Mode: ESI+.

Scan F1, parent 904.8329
strong (>30%): 605.549 [C39H73O4+] 603.534 [C39H71O4+]
medium (5-30%): 607.565 [C39H75O4+] 95.085 [C7H11+] 265.252 [C18H33O+] 81.070 [C6H9+] 109.101 [C8H13+] 97.101 [C7H13+] 83.085 [C6H11+] 631.565 [C41H75O4+] 135.116 [C10H15+]
weak (<5%): 121.101 [C9H13+] 247.242 577.518 111.116 123.117 267.268
Annotation: triacylglycerol; TG 54:2; C57H106O6; [M+NH4]+. Observed at 2700 s.

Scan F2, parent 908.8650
strong (>30%): 607.565 [C39H75O4+] 635.597 [C41H79O4+]
medium (5-30%): 579.535 [C37H71O4+] 95.085 [C7H11+] 551.502 [C35H67O4+] 109.101 [C8H13+] 607.677 97.101 [C7H13+]
weak (<5%): 663.624 [C43H83O4+] 523.473 81.069 [C6H9+] 111.117 [C8H15+] 267.268 511.783 83.085 444.935 242.199 80.956
Annotation: [M+NH4]+ of TG 54:0, C57H110O6 (rule-based lipid annotation). Observed at 2815 s.

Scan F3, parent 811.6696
strong (>30%): 184.073 [C5H15NO4P+]
medium (5-30%): 185.076
weak (<5%): 86.096
Annotation: Fragments are those of a sphingomyelin. Mass fits SM 42:3;O2, C47H91N2O6P, as [M+H]+. Observed at 2722 s.

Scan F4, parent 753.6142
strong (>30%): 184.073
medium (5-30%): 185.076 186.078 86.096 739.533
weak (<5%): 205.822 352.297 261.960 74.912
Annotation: No confident match or formula. Observed at 2848 s.

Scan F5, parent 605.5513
strong (>30%): 95.085 [C7H11+] 81.069 [C6H9+] 97.101 [C7H13+] 109.101 [C8H13+] 83.085 [C6H11+] 69.070 [C5H9+] 71.085 [C5H11+] 67.054 [C5H7+]
medium (5-30%): 135.116 [C10H15+] 123.116 [C9H15+] 85.101 [C6H13+] 111.116 [C8H15+] 121.100 [C9H13+] 266.255 265.251 [C18H33O+] 96.088 110.104 98.104 149.132 [C11H17+] 82.073 137.132 [C10H17+] 93.069 [C7H9+] 107.085 [C8H11+] 267.268 [C18H35O+] 247.241 [C18H31+] 151.147 [C11H19+] 136.120 122.104
Annotation: The ion is C39H73O4+. Class: Glycerolipids. Confidence 0.99. Observed at 2685 s.

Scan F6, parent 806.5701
strong (>30%): 184.073 [C5H15NO4P+]
weak (<5%): 86.096 [C5H12N+] 623.505 146.982
Annotation: Lipid PC 38:6 (C46H80NO8P, [M+H]+); chains and positions are not fixed. Confidence 0.94. Observed at 2864 s.

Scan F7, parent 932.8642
strong (>30%): 633.581 [C41H77O4+] 603.533 [C39H71O4+]
medium (5-30%): 95.085 [C7H11+] 605.548 [C39H73O4+] 265.252 [C18H33O+] 631.564 [C41H75O4+] 81.069 [C6H9+] 97.101 [C7H13+] 109.100 [C8H13+] 659.599
weak (<5%): 135.116 [C10H15+] 121.100 [C9H13+] 111.116 [C8H15+] 577.516 314.308 83.086 95.091 324.183 137.132
Annotation: Lipid: TG 56:2 (C59H110O6, [M+NH4]+). Observed at 2755 s.

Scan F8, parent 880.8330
strong (>30%): 580.538 608.569 579.534 [C37H71O4+]
medium (5-30%): 607.565 [C39H75O4+] 95.085 [C7H11+] 81.070 [C6H9+] 97.101 [C7H13+] 109.101 [C8H13+] 83.085 [C6H11+] 267.268 [C18H35O+] 123.116 [C9H15+]
weak (<5%): 85.101 [C6H13+] 552.505 111.116 [C8H15+] 239.235 551.500
Annotation: Lipid: TG 52:0 (C55H106O6, [M+NH4]+). Observed at 2755 s.

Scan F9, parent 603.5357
strong (>30%): 603.534 [C39H71O4+ precursor] 95.085 [C7H11+] 265.252 [C18H33O+] 81.070 [C6H9+] 121.101 [C9H13+] 83.085 [C6H11+] 135.116 [C10H15+]
medium (5-30%): 109.101 [C8H13+] 97.101 [C7H13+] 69.070 [C5H9+] 67.054 [C5H7+] 149.132 [C11H17+] 247.242 [C18H31+] 111.116 [C8H15+] 123.117 [C9H15+] 93.070 [C7H9+] 107.085 [C8H11+] 163.148 [C12H19+] 79.054 [C6H7+]
weak (<5%): 151.148 [C11H19+] 165.163 [C12H21+] 153.127 [C10H17O+] 137.132 [C10H17+] 85.101 [C6H13+] 111.080 [C7H11O+] 71.085 [C5H11+] 339.289 [C21H39O3+] 139.111 [C9H15O+]
Annotation: C39H71O4+; most likely C39H72O5 as [M+H-H2O]+. No structure assigned. Class: Glycerolipids. Confidence 0.93. Observed at 2685 s.

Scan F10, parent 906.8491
strong (>30%): 605.550 [C39H73O4+] 607.566 [C39H75O4+]
medium (5-30%): 95.085 [C7H11+] 633.583 83.085 [C6H11+] 97.101 [C7H13+] 577.522 635.604 265.252 [C18H33O+] 123.117 [C9H15+] 738.886 227.063
weak (<5%): 298.040
Annotation: Lipid: TG 54:1 (C57H108O6, [M+NH4]+). Observed at 2768 s.

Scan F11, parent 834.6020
strong (>30%): 184.073 [C5H15NO4P+]
medium (5-30%): 86.096 [C5H12N+]
weak (<5%): 148.935
Annotation: PC 40:6, C48H84NO8P, [M+H]+; phosphatidylcholine by its class-specific fragments. Only the total of carbons and double bonds is known. Observed at 2703 s.

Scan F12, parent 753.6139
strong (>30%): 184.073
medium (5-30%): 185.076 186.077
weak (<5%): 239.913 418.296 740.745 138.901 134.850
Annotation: Not annotated. Observed at 2762 s.

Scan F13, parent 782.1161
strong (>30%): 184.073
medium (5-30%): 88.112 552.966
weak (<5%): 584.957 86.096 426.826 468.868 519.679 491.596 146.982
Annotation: Not annotated. Observed at 2910 s.

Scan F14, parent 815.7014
strong (>30%): 184.073 [C5H15NO4P+]
medium (5-30%): 185.076
Annotation: Lipid SM 42:1;O2 (C47H95N2O6P, [M+H]+); chains and positions are not fixed. Confidence 0.96. Observed at 2794 s.

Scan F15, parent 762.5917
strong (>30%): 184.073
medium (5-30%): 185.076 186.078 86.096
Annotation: No confident match or formula. Observed at 2748 s.

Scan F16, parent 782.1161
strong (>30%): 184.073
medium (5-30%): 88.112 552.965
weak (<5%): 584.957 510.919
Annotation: Unknown. Observed at 2869 s.

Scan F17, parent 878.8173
strong (>30%): 605.549 [C39H73O4+] 577.518 [C37H69O4+] 579.533 [C37H71O4+]
medium (5-30%): 95.085 [C7H11+] 109.101 [C8H13+] 81.069 [C6H9+] 97.101 [C7H13+] 265.252 [C18H33O+] 83.085 [C6H11+] 578.522 239.236 [C16H31O+] 184.072 123.116 [C9H15+] 121.101 [C9H13+] 85.101 [C6H13+]
weak (<5%): 135.116 [C10H15+] 267.267 [C18H35O+] 137.132 111.116 604.536 247.241 149.133
Annotation: [M+NH4]+ of TG 52:1, C55H104O6 (rule-based lipid annotation). Observed at 2699 s.

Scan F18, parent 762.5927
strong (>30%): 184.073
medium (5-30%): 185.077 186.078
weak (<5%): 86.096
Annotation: Unknown. Observed at 2760 s.

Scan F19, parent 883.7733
strong (>30%): 883.769 [C55H104NaO6+ precursor]
medium (5-30%): 599.499 [C37H68NaO4+] 627.532 [C39H72NaO4+] 605.548 577.519 [C37H69O4+] 601.518 [C39H69O4+] 579.536
weak (<5%): 266.303 501.001 426.258 341.186 117.932
Annotation: C55H104NaO6+; most likely C55H104O6 as [M+Na]+. No structure assigned. Class: Glycerolipids. Confidence 0.96. Observed at 2681 s.

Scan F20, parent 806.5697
strong (>30%): 184.073 [C5H15NO4P+]
medium (5-30%): 86.096 [C5H12N+] 623.499 146.982
Annotation: C46H81NO8P+; most likely C46H80NO8P as [M+H]+. No structure assigned. Class: Glycerophospholipids. Confidence 0.92. Observed at 2732 s.

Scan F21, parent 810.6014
strong (>30%): 184.073 [C5H15NO4P+]
medium (5-30%): 185.077
weak (<5%): 86.096
Annotation: Fragments are those of a phosphatidylcholine. Mass fits PC 38:4, C46H84NO8P, as [M+H]+. Sum composition; the individual chains are not resolved. Observed at 2798 s.

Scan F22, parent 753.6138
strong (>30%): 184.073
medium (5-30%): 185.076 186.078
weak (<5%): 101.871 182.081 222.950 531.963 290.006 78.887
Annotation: No annotation. Observed at 2790 s.

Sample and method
Organism or sample type: Homo sapiens
Instrument: Orbitrap Eclipse
Material: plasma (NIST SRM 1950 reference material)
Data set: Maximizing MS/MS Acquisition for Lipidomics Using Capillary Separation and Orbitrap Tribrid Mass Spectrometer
